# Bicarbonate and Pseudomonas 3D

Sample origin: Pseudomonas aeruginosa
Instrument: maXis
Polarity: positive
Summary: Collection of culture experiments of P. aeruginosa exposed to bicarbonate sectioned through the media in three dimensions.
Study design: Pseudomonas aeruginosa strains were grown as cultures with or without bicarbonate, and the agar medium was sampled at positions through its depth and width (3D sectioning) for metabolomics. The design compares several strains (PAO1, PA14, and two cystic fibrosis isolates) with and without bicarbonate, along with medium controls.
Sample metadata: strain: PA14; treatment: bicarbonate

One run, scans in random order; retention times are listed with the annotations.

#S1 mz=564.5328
TOP [above 50% of base peak]:
264.267 [C18H34N+]
HIGH [15-50%]:
107.990 252.265 253.274 265.273 282.278 [C18H36NO+] 283.279 327.230 392.283 508.339
#S2 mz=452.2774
TOP [above 50% of base peak]:
311.259 [C19H35O3+]
HIGH [15-50%]:
123.121 135.120 270.181 [C11H29NO4P+] 272.201 [C18H26NO+]
MID [4-15%]:
107.087 121.100 [C9H13+] 173.123 219.209 [C16H27+] 411.122
#S3 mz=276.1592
TOP [above 50% of base peak]:
175.062 [C10H9NO2+•]
HIGH [15-50%]:
146.061 [C9H8NO+] 147.067 [C9H9NO+•] 176.066 188.071 [C11H10NO2+ (C5H12O lost)] 202.086 [C12H12NO2+ (C4H10O lost)] 274.179
MID [4-15%]:
149.098 174.054 [C10H8NO2+] 216.102 [C13H14NO2+ (C3H8O lost)]
#S4 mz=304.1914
TOP [above 50% of base peak]:
175.063 [C10H9NO2+•]
HIGH [15-50%]:
146.059 [C9H8NO+] 147.065 159.069 [C10H9NO+•] 176.071 [C10H10NO2+] 188.072 [C11H10NO2+] 202.086 [C12H12NO2+] 302.210 304.190 [C18H26NO3+ precursor]
MID [4-15%]:
284.297
#S5 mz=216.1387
TOP [above 50% of base peak]:
159.067 [C10H9NO+•]
HIGH [15-50%]:
130.063 158.061 160.071 172.082 216.138 [C14H18NO+ precursor]
MID [4-15%]:
92.058 120.042 130.085 131.068

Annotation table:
S1 (564.5328): [M+H]+ of Cer 18:1;O2/18:1, C36H69NO3 (rule-based lipid annotation). tR 9.4 min.
S2 (452.2774): Fragments are those of a lysophosphatidylethanolamine. Mass fits LPE 16:1, C21H42NO7P, as [M+H]+. tR 6.2 min.
S3 (276.1592): Likely formula C16H21NO3 ([M+H]+, ion C16H22NO3+). Likely class: Quinolines and derivatives. tR 10.5 min.
Candidates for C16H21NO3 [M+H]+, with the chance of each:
- CCCCCCCc1c(O)c(O)c2ccccc2[n+]1[O-] (in silico), p=0.10
- 3-hydroxy-2-(7-hydroxyheptyl)-1H-quinolin-4-one, OCCCCCCCc1nc2ccccc2c(O)c1O (in silico), p=0.03
- other, p=0.87
S4 (304.1914): Ion formula C18H26NO3+; adduct and structure open. tR 6.7 min.
S5 (216.1387): Likely formula C14H17NO ([M+H]+, ion C14H18NO+). Likely class: Quinolines and derivatives. tR 4.5 min.
Candidates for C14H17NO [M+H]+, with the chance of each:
- Pseudane V, CCCCCc1cc(=O)c2ccccc2[nH]1, p=0.13
- 2-isopentylquinoline-4-one, CC(C)CCc1cc(=O)c2ccccc2[nH]1, p=0.04
- other, p=0.83
